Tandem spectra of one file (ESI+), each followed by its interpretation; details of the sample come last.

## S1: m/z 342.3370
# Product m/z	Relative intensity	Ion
57.0704	0.04	C4H9+
58.0657	0.77	C3H8N+
71.0860	0.02	C5H11+
76.0760	1.00	C3H10NO+
77.0793	0.03
95.0857	0.05	C7H11+
105.0337	0.22
109.1014	0.02	C8H13+
163.0756	0.33
164.0789	0.03
324.3267	0.13	C21H42NO+ loss of H2O
325.3104	0.04	C21H41O2+ loss of NH3
325.3300	0.03
342.3372	0.11	C21H44NO2+ (precursor)
Call: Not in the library, but it fragments like Lauric isopropanolamide (CCCCCCCCCCCC(=O)NCC(C)O) offset by +84.0939 = +C6H12. So [M+H]+ of C21H43NO2. Suggests C6H12 more (longer chain). Treat the relationship as a lead only. RT 6.7 min.

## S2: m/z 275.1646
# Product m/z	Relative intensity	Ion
145.1014	0.08	C11H13+ loss of C6H10O3
173.0963	1.00	C12H13O+ loss of C5H10O2
174.0997	0.12
201.0912	1.00	C13H13O2+ loss of C4H10O
202.0945	0.16
Call: Likely formula C17H22O3 ([M+H]+, ion C17H23O3+). Confidence 0.94. RT 6.3 min.

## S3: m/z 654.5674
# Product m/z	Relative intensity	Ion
55.0548	0.13	C4H7+
57.0704	0.84	C4H9+
67.0547	0.44	C5H7+
69.0703	0.30	C5H9+
71.0859	0.76	C5H11+
79.0545	0.16	C6H7+
81.0701	0.59	C6H9+
83.0858	0.28	C6H11+
85.1014	0.40	C6H13+
93.0700	0.25	C7H9+
95.0856	1.00	C7H11+
96.0891	0.10
97.1013	0.20	C7H13+
107.0857	0.20	C8H11+
109.1014	0.41	C8H13+
121.1014	0.10	C9H13+
123.1170	0.14	C9H15+
135.1170	0.42	C10H15+
155.1433	0.19	C10H19O+
259.1694	0.15	C17H23O2+
355.2849	0.44	C21H39O4+
356.2881	0.18
381.3009	0.17	C23H41O4+
383.3165	0.24	C23H43O4+
409.3317	0.35	C25H45O4+
437.3632	0.32	C27H49O4+
465.3946	0.21	C29H53O4+ loss of C10H23NO2
467.4103	0.20	C29H55O4+ loss of C10H21NO2
Call: Lipid: TG 36:1 (C39H72O6, [M+NH4]+). RT 6.2 min.

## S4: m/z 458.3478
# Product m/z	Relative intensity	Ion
57.0704	0.11	C4H9+
71.0859	0.15	C5H11+
79.0545	0.04
81.0702	0.04	C6H9+
109.0650	0.57	C7H9O+
110.0683	0.04
137.0600	0.09	C8H9O2+
153.0548	0.08	C8H9O3+
155.0705	0.04
181.0497	1.00	C9H9O4+
182.0531	0.09
199.0603	0.27	C9H11O5+
200.0635	0.03
Call: Ion formula C25H48NO6+; adduct and structure open. Confidence 0.94. RT 6.7 min.

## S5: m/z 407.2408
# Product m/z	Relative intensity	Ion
55.0548	0.02
57.0704	0.06	C4H9+
69.0702	0.03
71.0859	0.08	C5H11+
85.0649	0.02
85.1014	0.03
89.0598	0.21
95.0492	0.02
99.0806	0.02
105.0336	1.00	C7H5O+
106.0370	0.13
133.0862	0.09
149.0236	0.24	C8H5O3+
150.0268	0.02
195.1230	0.13	C8H19O5+
222.1131	0.02
295.1157	0.02
407.2408	0.38	C21H36NaO6+ (precursor)
Call: Likely formula C21H36O6 ([M+Na]+, ion C21H36NaO6+). Another ion of the same compound would help confirm this. Confidence 0.90. RT 6.2 min.

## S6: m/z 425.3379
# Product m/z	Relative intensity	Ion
57.0704	0.11	C4H9+
71.0859	0.13	C5H11+
95.0857	0.02
121.1013	0.09	C9H13+
125.0600	0.02
134.0966	0.06	C9H12N+
148.1122	0.07	C10H14N+
149.0964	0.08	C10H13O+
166.1229	0.14	C10H16NO+
167.1068	0.08	C10H15O2+
176.1072	0.21	C11H14NO+
177.1107	0.03
194.1178	0.57	C11H16NO2+
195.1212	0.06
204.1022	0.04
212.1284	0.05	C11H18NO3+
222.1128	1.00	C12H16NO3+
223.1162	0.13
240.1233	0.34	C12H18NO4+ loss of C12H27N
241.1267	0.04
278.1754	0.07
Call: Likely formula C24H41NO4 ([M+NH4]+, ion C24H45N2O4+). Confidence 0.94. RT 6.5 min.

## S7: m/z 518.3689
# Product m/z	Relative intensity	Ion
57.0704	0.08	C4H9+
71.0859	0.06	C5H11+
95.0856	0.09	C7H11+
121.0650	0.07	C8H9O+
123.0806	0.15	C8H11O+
141.0549	0.11	C7H9O3+
149.0599	0.29	C9H9O2+
150.0631	0.08
151.0756	0.52	C9H11O2+
167.0704	0.17	C9H11O3+
169.0497	0.53	C8H9O4+
169.0861	0.24	C9H13O3+
177.0549	0.10	C10H9O3+
179.0704	0.12	C10H11O3+
184.0735	0.08
195.0653	0.55	C10H11O4+
196.0688	0.06
197.0811	0.49	C10H13O4+
213.0758	0.24	C10H13O5+
221.0446	0.12	C11H9O5+
222.0487	0.10
223.0603	0.42	C11H11O5+
240.0587	0.06
241.0709	1.00	C11H13O6+
242.0741	0.13
251.1280	0.17	C14H19O4+
297.1340	0.22
309.2783	0.10	C20H37O2+
Call: Likely formula C27H48O8 ([M+NH4]+, ion C27H52NO8+). Confidence 0.94. RT 6.5 min.

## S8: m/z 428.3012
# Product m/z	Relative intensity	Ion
57.0704	0.11	C4H9+
71.0859	0.09	C5H11+
81.0701	0.04	C6H9+
83.0858	0.03
85.1014	0.04
95.0856	0.05	C7H11+
107.0857	0.03
109.1014	0.03
137.0962	0.03
149.0963	0.05	C10H13O+
151.0756	0.19	C9H11O2+
161.0600	0.04
163.1120	0.11	C11H15O+
164.0834	0.10	C10H12O2+•
165.0912	0.67	C10H13O2+
175.1120	0.03
177.0912	0.06	C11H13O2+
179.0705	0.16	C10H11O3+
181.0500	0.03
191.1069	0.05	C12H15O2+
197.0810	0.26	C10H13O4+
198.0844	0.03
205.1225	0.08	C13H17O2+
207.0654	0.24	C11H11O4+
219.1385	0.03
225.0761	1.00	C11H13O5+
226.0795	0.13
281.1386	0.09
Call: Likely formula C23H38O6 ([M+NH4]+, ion C23H42NO6+). Confidence 0.93. RT 6.2 min.

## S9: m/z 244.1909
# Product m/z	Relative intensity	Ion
55.0548	0.36	C4H7+ loss of C9H19NO3
57.0704	0.16	C4H9+ loss of C9H17NO3
67.0547	0.37	C5H7+ loss of C8H19NO3
69.0703	0.37	C5H9+ loss of C8H17NO3
79.0545	0.26	C6H7+ loss of C7H19NO3
81.0701	1.00	C6H9+ loss of C7H17NO3
83.0858	0.67	C6H11+ loss of C7H15NO3
85.0649	0.14	C5H9O+ loss of C8H17NO2
91.0544	0.13	C7H7+ loss of C6H19NO3
93.0700	0.32	C7H9+ loss of C6H17NO3
95.0857	0.54	C7H11+ loss of C6H15NO3
97.0650	0.17	C6H9O+ loss of C7H17NO2
97.1013	0.58	C7H13+ loss of C6H13NO3
107.0857	0.52	C8H11+ loss of C5H15NO3
109.1015	0.11	C8H13+ loss of C5H13NO3
111.0805	0.21	C7H11O+ loss of C6H15NO2
121.1013	0.42	C9H13+ loss of C4H13NO3
131.0858	0.24	C10H11+ loss of C3H15NO3
133.1014	0.21
149.1327	0.14	C11H17+ loss of C2H9NO3
163.1483	0.89	C12H19+ loss of CH7NO3
173.1326	0.17	C13H17+ loss of H9NO3
180.1751	0.14	C12H22N+ loss of CH2O2 + H2O
181.1589	0.63	C12H21O+ loss of CH5NO2
209.1539	0.27	C13H21O2+ loss of H2O + NH3
226.1804	0.57	C13H24NO2+ loss of H2O
227.1649	0.20	C13H23O3+ loss of NH3
244.1912	0.17	C13H26NO3+ (precursor)
Call: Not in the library, but it fragments like Brassylic acid (O=C(O)CCCCCCCCCCCC(=O)O) offset by -0.9840 = +HN -O. Ion C13H26NO3+, neutral C13H25NO3. Suggests O replaced by NH (such as acid to amide). The link is tentative. RT 6.6 min.

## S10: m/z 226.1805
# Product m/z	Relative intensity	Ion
55.0548	0.14	C4H7+ loss of C9H17NO2
67.0547	0.36	C5H7+ loss of C8H17NO2
69.0703	0.17	C5H9+ loss of C8H15NO2
79.0545	0.18	C6H7+ loss of C7H17NO2
81.0701	0.78	C6H9+ loss of C7H15NO2
83.0857	0.29	C6H11+ loss of C7H13NO2
90.9768	0.23
93.0701	0.31	C7H9+ loss of C6H15NO2
95.0856	1.00	C7H11+ loss of C6H13NO2
97.0649	0.14	C6H9O+ loss of C7H15NO
97.1013	0.18	C7H13+ loss of C6H11NO2
107.0856	0.44	C8H11+ loss of C5H13NO2
109.1014	0.34	C8H13+ loss of C5H11NO2
111.0806	0.14	C7H11O+ loss of C6H13NO
114.9564	0.29
115.9642	0.16
117.9799	0.26
121.1013	0.20	C9H13+ loss of C4H11NO2
131.0858	0.32	C10H11+ loss of C3H13NO2
143.9592	0.18
147.1171	0.17	C11H15+ loss of C2H9NO2
149.1327	0.20	C11H17+ loss of C2H7NO2
161.9698	0.42
163.1483	0.20	C12H19+ loss of CH5NO2
173.1327	0.68	C13H17+ loss of 2 H2O + NH3
175.1483	0.30
209.1539	0.14	C13H21O2+ loss of NH3
226.1804	0.23	C13H24NO2+ (precursor)
Call: Ion formula C13H24NO2+; adduct and structure open. Confidence 1.00. RT 6.6 min.

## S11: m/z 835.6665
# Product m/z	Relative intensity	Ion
55.0548	0.05	C4H7+
57.0705	0.10	C4H9+
60.0813	0.03
67.0547	0.10	C5H7+
69.0703	0.09	C5H9+
71.0734	0.05
71.0860	0.07	C5H11+
79.0546	0.04	C6H7+
81.0702	0.16	C6H9+
83.0858	0.08	C6H11+
85.1014	0.04
86.0966	0.52	C5H12N+
87.0999	0.03
91.0544	0.03
93.0700	0.06	C7H9+
95.0857	0.16	C7H11+
97.1014	0.04
107.0857	0.04
109.1014	0.09	C8H13+
121.1012	0.04
123.1170	0.03
125.0000	0.06
135.1170	0.04	C10H15+
146.9820	0.30	C2H5NaO4P+
184.0736	1.00
185.0770	0.07
Call: Ion formula C47H93N2NaO6P+; adduct and structure open. Another ion of the same compound would help confirm this. Confidence 0.98. RT 6.7 min.

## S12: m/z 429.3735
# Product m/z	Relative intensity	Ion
57.0704	0.09	C4H9+
69.0703	0.03
71.0859	0.07	C5H11+
81.0701	0.05	C6H9+
83.0858	0.03
85.1014	0.04	C6H13+
95.0857	0.05	C7H11+
109.1014	0.05	C8H13+
135.0806	0.02
137.0963	0.03
149.0963	0.07	C10H13O+
153.0549	0.02
163.1120	0.12	C11H15O+
164.0834	0.21	C10H12O2+•
165.0913	1.00	C10H13O2+
166.0944	0.08
167.0705	0.03
173.1327	0.02
175.1120	0.05	C12H15O+
177.0912	0.07	C11H13O2+
191.1068	0.07	C12H15O2+
201.1277	0.02
205.1225	0.11	C13H17O2+
209.0812	0.02
219.1384	0.04	C14H19O2+
293.2115	0.04
307.2630	0.03
429.3730	0.10	C29H49O2+ (precursor)
Call: Ion formula C29H49O2+; adduct and structure open. Confidence 0.98. RT 6.4 min.
Ranked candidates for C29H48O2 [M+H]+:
  26% Cc1c(C)c2c(c(C)c1O)CCC(C)(C=CCC(C)CCCC(C)CCCC(C)C)O2
  74% none of these

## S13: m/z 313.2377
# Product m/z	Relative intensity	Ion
57.0704	0.09	C4H9+
71.0859	0.08	C5H11+
99.0442	0.53	C5H7O2+
100.0476	0.03
127.0392	1.00	C6H7O3+ loss of C12H26O
128.0424	0.07
145.0497	0.05	C6H9O4+ loss of C12H24
149.0599	0.14	C9H9O2+ loss of C9H24O2
183.1018	0.11	C10H15O3+ loss of C8H18O
201.1122	0.02
Call: Likely formula C18H32O4 ([M+H]+, ion C18H33O4+). Confidence 0.92. RT 6.6 min.

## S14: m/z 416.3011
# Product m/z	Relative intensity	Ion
57.0704	0.03
71.0859	0.04
79.0544	0.03
81.0701	0.03
125.0599	0.14	C7H9O2+
135.0442	0.07	C8H7O2+
153.0548	1.00	C8H9O3+
154.0581	0.08
171.0653	0.66	C8H11O4+
172.0686	0.06
227.1280	0.26	C12H19O4+ loss of C10H23NO2
228.1313	0.04
283.1906	0.03
Call: Ion formula C22H42NO6+; adduct and structure open. Confidence 0.94. RT 6.2 min.

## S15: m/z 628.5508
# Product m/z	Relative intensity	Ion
55.0548	0.08	C4H7+
57.0704	0.96	C4H9+
67.0546	0.28	C5H7+
69.0703	0.10	C5H9+
71.0859	0.97	C5H11+
81.0701	0.67	C6H9+
83.0857	0.23	C6H11+
85.1014	0.49	C6H13+
89.0599	0.14
95.0857	1.00	C7H11+
97.1014	0.15	C7H13+
109.1013	0.52	C8H13+
123.1169	0.12	C9H15+
127.1118	0.10	C8H15O+
137.1326	0.12	C10H17+
155.1432	0.33	C10H19O+
183.1746	0.18	C12H23O+
251.0916	0.22
269.1021	0.15
308.1497	0.10
355.2846	0.24	C21H39O4+
383.3160	0.53	C23H43O4+
384.3197	0.13
411.3473	0.88	C25H47O4+
412.3510	0.20
439.3787	0.60	C27H51O4+ loss of C10H23NO2
440.3823	0.19
467.4100	0.09	C29H55O4+ loss of C8H19NO2
Call: Level 3: TG 34:0 | C37H70O6 | [M+NH4]+. Only the total of carbons and double bonds is known. RT 6.3 min.

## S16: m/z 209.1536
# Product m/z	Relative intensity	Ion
55.0548	0.10	C4H7+ loss of C9H14O2
59.0371	0.26
67.0547	0.45	C5H7+ loss of C8H14O2
69.0703	0.11	C5H9+ loss of C8H12O2
79.0545	0.19	C6H7+ loss of C7H14O2
81.0702	1.00	C6H9+ loss of C7H12O2
83.0857	0.20	C6H11+ loss of C7H10O2
91.0543	0.14	C7H7+ loss of C6H14O2
93.0700	0.37	C7H9+ loss of C6H12O2
95.0857	0.93	C7H11+ loss of C6H10O2
97.0649	0.19	C6H9O+ loss of C7H12O
107.0857	0.43	C8H11+ loss of C5H10O2
109.1014	0.24	C8H13+ loss of C5H8O2
111.0806	0.11	C7H11O+ loss of C6H10O
114.0914	0.16
121.1014	0.16	C9H13+ loss of C4H8O2
131.0858	0.31	C10H11+ loss of C3H10O2
133.1015	0.13	C10H13+ loss of C3H8O2
145.1016	0.11	C11H13+ loss of C2H8O2
147.1172	0.10	C11H15+ loss of C2H6O2
149.0966	0.13	C10H13O+ loss of C3H8O
149.1328	0.18	C11H17+ loss of C2H4O2
150.0663	0.11
163.1483	0.13	C12H19+ loss of CH2O2
168.0770	0.39
173.1328	0.60	C13H17+ loss of 2 H2O
191.1432	0.21	C13H19O+ loss of H2O
209.1539	0.43	C13H21O2+ (precursor)
Call: Ion formula C13H21O2+; adduct and structure open. Confidence 1.00. RT 6.7 min.

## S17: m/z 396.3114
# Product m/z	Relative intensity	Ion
57.0705	0.19	C4H9+
71.0859	0.19	C5H11+
81.0702	0.05	C6H9+
89.0236	0.05	C3H5O3+
93.0701	0.04
95.0857	0.09	C7H11+
109.1014	0.17	C8H13+
119.0858	0.06	C9H11+
121.1015	0.13	C9H13+
135.0290	0.04
136.1124	0.61	C9H14N+
137.0964	0.15	C9H13O+
137.1158	0.06
150.0916	0.26	C9H12NO+
155.1069	0.19	C9H15O2+
164.1073	0.29	C10H14NO+
165.1106	0.03
168.1022	0.12	C9H14NO2+
182.1179	0.54	C10H16NO2+
183.1213	0.07
192.1023	0.07	C11H14NO2+
200.1284	0.08	C10H18NO3+ loss of C13H24O
210.1127	1.00	C11H16NO3+ loss of C12H26O
211.1163	0.13
228.1235	0.38	C11H18NO4+ loss of C12H24
229.1268	0.06
266.1756	0.05	C15H24NO3+ loss of C8H18O
333.1741	0.03
Call: Ion formula C23H42NO4+; adduct and structure open. Confidence 0.97. RT 6.6 min.

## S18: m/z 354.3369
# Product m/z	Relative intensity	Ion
55.0548	0.32	C4H7+
57.0704	0.50	C4H9+
67.0547	0.37	C5H7+
69.0703	0.86	C5H9+
71.0859	0.29	C5H11+
81.0701	0.74	C6H9+
83.0858	1.00	C6H11+
85.1013	0.17	C6H13+
93.0699	0.19	C7H9+
95.0856	0.72	C7H11+
97.1013	0.98	C7H13+
107.0858	0.15	C8H11+
109.1013	0.52	C8H13+
111.1170	0.43	C8H15+
119.0858	0.17	C9H11+
121.1014	0.33	C9H13+
123.1170	0.35	C9H15+
133.1013	0.20	C10H13+
135.1170	0.35	C10H15+
147.1170	0.19	C11H15+
149.1327	0.17	C11H17+
161.1326	0.21	C12H17+ loss of C10H27NO2
175.1484	0.25	C13H19+ loss of C9H25NO2
212.2014	0.15	C13H26NO+ loss of C9H18O
301.2892	0.24	C22H37+ loss of 2 H2O + NH3
319.2997	0.40	C22H39O+ loss of H2O + NH3
322.3113	0.15	C21H40NO+ loss of CH4O
336.3265	0.15	C22H42NO+ loss of H2O
Call: Ion formula C22H44NO2+; adduct and structure open. Confidence 1.00. RT 6.5 min.

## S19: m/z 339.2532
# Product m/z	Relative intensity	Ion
57.0704	0.11	C4H9+
60.0450	0.02
69.0703	0.03
71.0859	0.09	C5H11+
79.0545	0.11	C6H7+
81.0701	0.14	C6H9+
83.0857	0.03
95.0857	0.05	C7H11+
97.0286	0.07	C5H5O2+
97.0649	0.10	C6H9O+
107.0493	0.07	C7H7O+
109.0650	0.02
109.1013	0.02
121.1014	0.02
125.0599	0.36	C7H9O2+
126.0632	0.05
135.0443	0.13	C8H7O2+
135.0805	0.02
153.0548	0.65	C8H9O3+ loss of C12H26O
154.0582	0.06
163.0756	0.03
171.0654	1.00	C8H11O4+ loss of C12H24
172.0686	0.08
191.0702	0.03
227.1280	0.04
Call: Likely formula C20H34O4 ([M+H]+, ion C20H35O4+). Confidence 0.95. RT 6.5 min.

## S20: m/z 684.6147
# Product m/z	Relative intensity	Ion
55.0548	0.09	C4H7+
57.0704	0.97	C4H9+
58.0738	0.05
67.0547	0.29	C5H7+
69.0703	0.20	C5H9+
71.0859	0.81	C5H11+
81.0702	0.66	C6H9+
83.0858	0.27	C6H11+
85.1014	0.49	C6H13+
95.0857	1.00	C7H11+
96.0889	0.06
97.1013	0.19	C7H13+
109.1014	0.47	C8H13+
111.1169	0.05	C8H15+
123.1170	0.16	C9H15+
137.1327	0.13	C10H17+
155.1433	0.22	C10H19O+
183.1747	0.12	C12H23O+
211.2054	0.06	C14H27O+
239.0556	0.05
411.3475	0.59	C25H47O4+
412.3506	0.13
439.3788	0.45	C27H51O4+
440.3823	0.12
467.4101	0.46	C29H55O4+
468.4134	0.17
495.4412	0.27	C31H59O4+ loss of C10H23NO2
496.4448	0.09
Call: [M+NH4]+ of TG 38:0, C41H78O6 (rule-based lipid annotation). Only the total of carbons and double bonds is known. RT 6.4 min.

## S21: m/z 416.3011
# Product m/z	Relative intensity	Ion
57.0704	0.04	C4H9+
71.0859	0.04	C5H11+
79.0545	0.03
81.0701	0.03
97.0649	0.02
107.0493	0.03
125.0599	0.19	C7H9O2+
135.0442	0.10	C8H7O2+
153.0548	0.55	C8H9O3+
154.0581	0.05
171.0653	1.00	C8H11O4+
172.0687	0.09
227.1281	0.29	C12H19O4+ loss of C10H23NO2
228.1315	0.04
Call: Ion formula C22H42NO6+; adduct and structure open. Confidence 0.94. RT 6.5 min.

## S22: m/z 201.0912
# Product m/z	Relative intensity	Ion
67.0546	0.02
81.0701	0.06	C6H9+ loss of C7H4O2
85.0650	0.05	C5H9O+ loss of C8H4O
95.0857	0.07
128.1436	0.14
131.0859	0.03
145.1014	0.20	C11H13+ loss of C2O2
147.1170	0.03
165.1276	0.02
173.0963	1.00	C12H13O+ loss of CO
174.0996	0.12
201.0911	0.11	C13H13O2+ (precursor)
Call: Ion formula C13H13O2+; adduct and structure open. Confidence 0.99. RT 6.3 min.
Ranked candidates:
  7% 2-(1-oxo-3,4-dihydro-2H-naphthalen-2-yl)propanoic acid, CC(C(=O)O)C1CCc2ccccc2C1=O as [M+H-H2O]+
  5% 6,7,8,9-tetrahydrodibenzofuran-2-carbaldehyde, O=Cc1ccc2oc3c(c2c1)CCCC3 as [M+H]+
  88% none of these

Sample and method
Organism: Mus musculus
MS platform: Q Exactive
Preparation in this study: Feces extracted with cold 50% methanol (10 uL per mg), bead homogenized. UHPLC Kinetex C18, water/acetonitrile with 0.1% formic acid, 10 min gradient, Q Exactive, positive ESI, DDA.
Method: C18 positive mode DDA Q Exactive
Study: Maternal Infant Mouse Antibiotics
